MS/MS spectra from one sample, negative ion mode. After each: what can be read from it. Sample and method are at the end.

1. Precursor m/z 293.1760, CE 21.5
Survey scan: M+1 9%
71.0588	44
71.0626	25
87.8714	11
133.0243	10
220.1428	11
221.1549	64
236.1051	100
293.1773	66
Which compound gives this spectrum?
The ion is C17H25O4-. (p = 0.95). RT 743 s.
Peak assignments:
293.1773 = precursor
236.1051 = C13H16O4-•
221.1549 = C14H21O2-

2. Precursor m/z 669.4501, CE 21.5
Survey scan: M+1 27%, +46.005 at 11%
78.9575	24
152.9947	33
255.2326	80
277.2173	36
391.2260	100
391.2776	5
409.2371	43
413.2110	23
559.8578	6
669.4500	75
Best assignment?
phosphatidic acid; PA 16:0_18:3; C37H67O8P; [M-H]-. RT 744 s.
Peak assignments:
669.4500 = precursor
391.2260 = C19H36O6P-
277.2173 = C18H29O2-
255.2326 = C16H31O2-

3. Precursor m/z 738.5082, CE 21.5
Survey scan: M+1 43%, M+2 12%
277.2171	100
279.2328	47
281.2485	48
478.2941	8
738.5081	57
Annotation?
Level 3: PE 36:4 | C41H74NO8P | [M-H]-. RT 746 s.
Peak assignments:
738.5081 = precursor
478.2941 = C23H45NO7P-
281.2485 = C18H33O2-
279.2328 = C18H31O2-
277.2171 = C18H29O2-

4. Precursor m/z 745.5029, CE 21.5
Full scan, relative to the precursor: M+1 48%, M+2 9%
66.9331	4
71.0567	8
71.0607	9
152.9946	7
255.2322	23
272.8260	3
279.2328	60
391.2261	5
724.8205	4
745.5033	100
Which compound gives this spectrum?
PG 16:0_18:2, C40H75O10P, [M-H]-; phosphatidylglycerol (or its isomer BMP) by its class-specific fragments. RT 746 s.
Peak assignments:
745.5033 = precursor
391.2261 = C19H36O6P-
279.2328 = C18H31O2-
255.2322 = C16H31O2-

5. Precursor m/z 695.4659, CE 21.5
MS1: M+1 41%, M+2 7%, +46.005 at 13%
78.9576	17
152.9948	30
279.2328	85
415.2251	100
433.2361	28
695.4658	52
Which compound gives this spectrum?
Level 3: PA 18:2_18:2 | C39H69O8P | [M-H]-. RT 749 s.
Peak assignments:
695.4658 = precursor
433.2361 = C21H38O7P-
415.2251 = C21H36O6P-
279.2328 = C18H31O2-
152.9948 = C3H6O5P-

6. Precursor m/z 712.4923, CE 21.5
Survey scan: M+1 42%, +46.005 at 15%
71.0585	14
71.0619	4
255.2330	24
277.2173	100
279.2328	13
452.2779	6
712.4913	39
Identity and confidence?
C39H71NO8P-; most likely C39H72NO8P as [M-H]-. No structure assigned. Likely class: Glycerophospholipids. (p = 0.95). RT 750 s.
Peak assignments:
712.4913 = precursor
452.2779 = C21H43NO7P-
279.2328 = C18H31O2-
277.2173 = C18H29O2-
255.2330 = C16H31O2-

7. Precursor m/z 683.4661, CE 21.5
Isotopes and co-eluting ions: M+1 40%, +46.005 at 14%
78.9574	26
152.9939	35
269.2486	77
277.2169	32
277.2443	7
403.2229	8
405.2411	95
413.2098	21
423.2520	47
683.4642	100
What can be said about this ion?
The ion is C38H68O8P-. Likely class: Glycerophospholipids. (p = 1.00). RT 751 s.
Peak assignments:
683.4642 = precursor
423.2520 = C20H40O7P-
413.2098 = C21H34O6P-
405.2411 = C20H38O6P-
277.2169 = C18H29O2-
269.2486 = C17H33O2-

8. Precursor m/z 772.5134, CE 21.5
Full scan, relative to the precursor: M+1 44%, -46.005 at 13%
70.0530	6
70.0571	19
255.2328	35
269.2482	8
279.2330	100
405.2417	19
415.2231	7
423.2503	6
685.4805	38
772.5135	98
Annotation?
PS 17:0_18:2, C41H76NO10P, [M-H]-; phosphatidylserine by its class-specific fragments. RT 753 s.
Peak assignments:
772.5135 = precursor
685.4805 = C38H70O8P-
423.2503 = C20H40O7P-
405.2417 = C20H38O6P-
279.2330 = C18H31O2-
269.2482 = C17H33O2-
255.2328 = C16H31O2-

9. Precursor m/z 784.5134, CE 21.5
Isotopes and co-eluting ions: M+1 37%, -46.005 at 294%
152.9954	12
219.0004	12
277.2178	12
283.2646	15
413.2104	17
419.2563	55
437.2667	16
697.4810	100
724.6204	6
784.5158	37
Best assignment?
The ion is C42H75NO10P-. Likely class: Glycerophospholipids. (p = 1.00). RT 753 s.
Peak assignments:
784.5158 = precursor
697.4810 = C39H70O8P-
437.2667 = C21H42O7P-
419.2563 = C21H40O6P-
413.2104 = C21H34O6P-
283.2646 = C18H35O2-
277.2178 = C18H29O2-
152.9954 = C3H6O5P-

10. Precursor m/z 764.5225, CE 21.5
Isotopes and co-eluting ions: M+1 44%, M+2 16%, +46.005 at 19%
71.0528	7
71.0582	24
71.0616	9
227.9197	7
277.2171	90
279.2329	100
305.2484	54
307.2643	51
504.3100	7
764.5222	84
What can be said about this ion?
C43H75NO8P-; most likely C43H76NO8P as [M-H]-. No structure assigned. Likely class: Glycerophospholipids. (p = 0.98). RT 753 s.
Peak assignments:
764.5222 = precursor
504.3100 = C25H47NO7P-
307.2643 = C20H35O2-
305.2484 = C20H33O2-
279.2329 = C18H31O2-
277.2171 = C18H29O2-

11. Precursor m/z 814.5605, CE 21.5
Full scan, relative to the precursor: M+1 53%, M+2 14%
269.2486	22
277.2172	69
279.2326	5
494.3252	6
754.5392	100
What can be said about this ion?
phosphatidylcholine; PC 17:0_18:3; C43H80NO8P; [M+HCOO]-. Double-bond positions are not determined. RT 754 s.
Peak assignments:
754.5392 = C42H77NO8P-
494.3252 = C24H49NO7P-
279.2326 = C18H31O2-
277.2172 = C18H29O2-
269.2486 = C17H33O2-

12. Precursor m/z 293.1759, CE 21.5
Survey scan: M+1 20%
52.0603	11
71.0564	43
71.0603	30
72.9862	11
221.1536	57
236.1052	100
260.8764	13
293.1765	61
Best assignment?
The ion is C17H25O4-. (p = 0.95). RT 754 s.
Peak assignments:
293.1765 = precursor
236.1052 = C13H16O4-•
221.1536 = C14H21O2-

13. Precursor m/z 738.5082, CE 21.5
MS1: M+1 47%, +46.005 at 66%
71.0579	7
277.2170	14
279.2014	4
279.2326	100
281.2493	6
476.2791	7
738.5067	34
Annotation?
C41H73NO8P-; most likely C41H74NO8P as [M-H]-. No structure assigned. Likely class: Glycerophospholipids. (p = 0.97). RT 756 s.
Peak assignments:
738.5067 = precursor
476.2791 = C23H43NO7P-
281.2493 = C18H33O2-
279.2326 = C18H31O2-
277.2170 = C18H29O2-

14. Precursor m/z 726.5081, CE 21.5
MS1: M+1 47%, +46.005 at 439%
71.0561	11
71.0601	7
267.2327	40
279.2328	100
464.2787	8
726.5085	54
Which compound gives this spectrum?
C40H73NO8P-; most likely C40H74NO8P as [M-H]-. No structure assigned. Likely class: Glycerophospholipids. (p = 0.98). RT 757 s.
Peak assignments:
726.5085 = precursor
464.2787 = C22H43NO7P-
279.2328 = C18H31O2-
267.2327 = C17H31O2-

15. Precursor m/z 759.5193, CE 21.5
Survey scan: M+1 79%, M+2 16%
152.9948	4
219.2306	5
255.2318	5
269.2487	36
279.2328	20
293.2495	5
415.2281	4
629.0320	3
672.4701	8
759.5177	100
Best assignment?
PG 17:0_18:2, C41H77O10P, [M-H]-; phosphatidylglycerol (or its isomer BMP) by its class-specific fragments. RT 758 s.
Peak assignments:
759.5177 = precursor
415.2281 = C28H31O3-
279.2328 = C18H31O2-
269.2487 = C17H33O2-
152.9948 = C3H6O5P-

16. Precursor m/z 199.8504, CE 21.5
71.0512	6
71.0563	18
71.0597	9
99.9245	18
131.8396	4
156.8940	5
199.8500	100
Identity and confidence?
No confident match or formula. RT 764 s.

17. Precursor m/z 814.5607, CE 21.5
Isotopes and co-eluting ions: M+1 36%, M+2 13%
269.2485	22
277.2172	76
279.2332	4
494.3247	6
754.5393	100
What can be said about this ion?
Lipid: PC 17:0_18:3 (C43H80NO8P, [M+HCOO]-). RT 764 s.
Peak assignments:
754.5393 = C42H77NO8P-
494.3247 = C24H49NO7P-
279.2332 = C18H31O2-
277.2172 = C18H29O2-
269.2485 = C17H33O2-

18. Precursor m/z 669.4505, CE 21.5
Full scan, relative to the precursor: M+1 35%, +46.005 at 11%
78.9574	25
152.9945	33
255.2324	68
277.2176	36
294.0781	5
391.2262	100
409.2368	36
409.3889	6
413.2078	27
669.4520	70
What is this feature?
[M-H]- of PA 16:0_18:3, C37H67O8P (rule-based lipid annotation). RT 765 s.
Peak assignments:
669.4520 = precursor
409.2368 = C19H38O7P-
391.2262 = C19H36O6P-
277.2176 = C18H29O2-
255.2324 = C16H31O2-

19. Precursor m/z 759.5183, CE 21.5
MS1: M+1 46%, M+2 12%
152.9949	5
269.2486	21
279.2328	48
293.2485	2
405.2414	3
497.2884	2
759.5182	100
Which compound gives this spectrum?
PG 17:0_18:2, C41H77O10P, [M-H]-; phosphatidylglycerol (or its isomer BMP) by its class-specific fragments. RT 768 s.
Peak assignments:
759.5182 = precursor
497.2884 = C23H46O9P-
405.2414 = C20H38O6P-
293.2485 = C19H33O2-
279.2328 = C18H31O2-
269.2486 = C17H33O2-
152.9949 = C3H6O5P-

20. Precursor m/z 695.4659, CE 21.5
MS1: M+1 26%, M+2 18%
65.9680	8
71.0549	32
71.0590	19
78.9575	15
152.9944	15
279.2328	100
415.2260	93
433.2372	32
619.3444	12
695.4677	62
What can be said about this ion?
Lipid: PA 18:2_18:2 (C39H69O8P, [M-H]-). Double-bond positions are not determined. RT 773 s.
Peak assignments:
695.4677 = precursor
415.2260 = C21H36O6P-
279.2328 = C18H31O2-

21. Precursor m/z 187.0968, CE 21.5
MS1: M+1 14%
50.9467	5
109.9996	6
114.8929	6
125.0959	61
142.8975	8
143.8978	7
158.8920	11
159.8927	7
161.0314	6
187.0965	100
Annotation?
No confident match or formula. RT 775 s.

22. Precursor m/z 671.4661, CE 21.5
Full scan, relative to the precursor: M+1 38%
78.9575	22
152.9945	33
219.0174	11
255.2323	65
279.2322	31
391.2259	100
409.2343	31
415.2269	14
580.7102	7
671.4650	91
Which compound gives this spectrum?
Level 3: PA 16:0_18:2 | C37H69O8P | [M-H]-. Double-bond positions are not determined. RT 775 s.
Peak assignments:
671.4650 = precursor
391.2259 = C19H36O6P-
279.2322 = C18H31O2-
255.2323 = C16H31O2-

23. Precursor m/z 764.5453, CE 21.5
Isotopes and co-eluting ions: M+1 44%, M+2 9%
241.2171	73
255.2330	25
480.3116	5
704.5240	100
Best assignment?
[M+HCOO]- of PC 15:0_16:0, C39H78NO8P (rule-based lipid annotation). RT 776 s.
Peak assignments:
704.5240 = C38H75NO8P-
255.2330 = C16H31O2-
241.2171 = C15H29O2-

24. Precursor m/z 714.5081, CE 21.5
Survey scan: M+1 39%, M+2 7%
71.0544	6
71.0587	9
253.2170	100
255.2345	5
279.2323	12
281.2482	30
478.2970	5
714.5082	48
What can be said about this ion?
C39H73NO8P-; most likely C39H74NO8P as [M-H]-. No structure assigned. Likely class: Glycerophospholipids. (p = 0.97). RT 781 s.
Peak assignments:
714.5082 = precursor
281.2482 = C18H33O2-
279.2323 = C18H31O2-
253.2170 = C16H29O2-

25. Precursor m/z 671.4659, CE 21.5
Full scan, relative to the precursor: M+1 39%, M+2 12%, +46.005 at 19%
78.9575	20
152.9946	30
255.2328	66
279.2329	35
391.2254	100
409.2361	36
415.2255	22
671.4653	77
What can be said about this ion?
Fragments are those of a phosphatidic acid. Mass fits PA 16:0_18:2, C37H69O8P, as [M-H]-. RT 786 s.
Peak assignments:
671.4653 = precursor
415.2255 = C21H36O6P-
409.2361 = C19H38O7P-
391.2254 = C19H36O6P-
279.2329 = C18H31O2-
255.2328 = C16H31O2-

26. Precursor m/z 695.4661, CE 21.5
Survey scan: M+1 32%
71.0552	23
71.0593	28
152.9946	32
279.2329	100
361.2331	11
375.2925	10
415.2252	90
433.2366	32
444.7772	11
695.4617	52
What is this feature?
Fragments are those of a phosphatidic acid. Mass fits PA 18:2_18:2, C39H69O8P, as [M-H]-. RT 788 s.
Peak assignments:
695.4617 = precursor
433.2366 = C21H38O7P-
415.2252 = C21H36O6P-
279.2329 = C18H31O2-

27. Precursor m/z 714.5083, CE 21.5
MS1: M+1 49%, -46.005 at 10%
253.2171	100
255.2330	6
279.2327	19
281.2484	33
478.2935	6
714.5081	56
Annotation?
Level 3: PE 16:1_18:1 | C39H74NO8P | [M-H]-. RT 791 s.
Peak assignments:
714.5081 = precursor
478.2935 = C23H45NO7P-
281.2484 = C18H33O2-
279.2327 = C18H31O2-
255.2330 = C16H31O2-
253.2171 = C16H29O2-

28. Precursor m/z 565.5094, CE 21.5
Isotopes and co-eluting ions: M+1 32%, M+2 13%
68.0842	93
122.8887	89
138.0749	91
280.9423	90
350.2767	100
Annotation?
Not annotated. RT 794 s.

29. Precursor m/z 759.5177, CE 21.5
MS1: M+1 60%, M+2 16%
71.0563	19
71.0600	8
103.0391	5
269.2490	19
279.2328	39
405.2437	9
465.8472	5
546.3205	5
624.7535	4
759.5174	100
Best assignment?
C41H76O10P-; most likely C41H77O10P as [M-H]-. No structure assigned. Likely class: Glycerophospholipids. (p = 0.97). RT 798 s.
Peak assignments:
759.5174 = precursor
405.2437 = C27H33O3-
279.2328 = C18H31O2-
269.2490 = C17H33O2-
103.0391 = C4H7O3-

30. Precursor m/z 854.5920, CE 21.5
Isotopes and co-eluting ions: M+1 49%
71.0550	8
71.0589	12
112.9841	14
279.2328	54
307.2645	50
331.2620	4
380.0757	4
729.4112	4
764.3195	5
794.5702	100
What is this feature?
Fragments are those of a phosphatidylcholine. Mass fits PC 18:2_20:2, C46H84NO8P, as [M+HCOO]-. RT 800 s.
Peak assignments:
794.5702 = C45H81NO8P-
307.2645 = C20H35O2-
279.2328 = C18H31O2-

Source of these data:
Sample origin: Solanum lycopersicum
Acquired on: Thermo Q Exactive Plus Orbitrap
Run details: material: roots; treatment: control (no waterlogging); strain: Moneymaker; extract: isopropanol/chloroform/methanol lipid extraction; method: C30 reversed phase, negative mode
Project: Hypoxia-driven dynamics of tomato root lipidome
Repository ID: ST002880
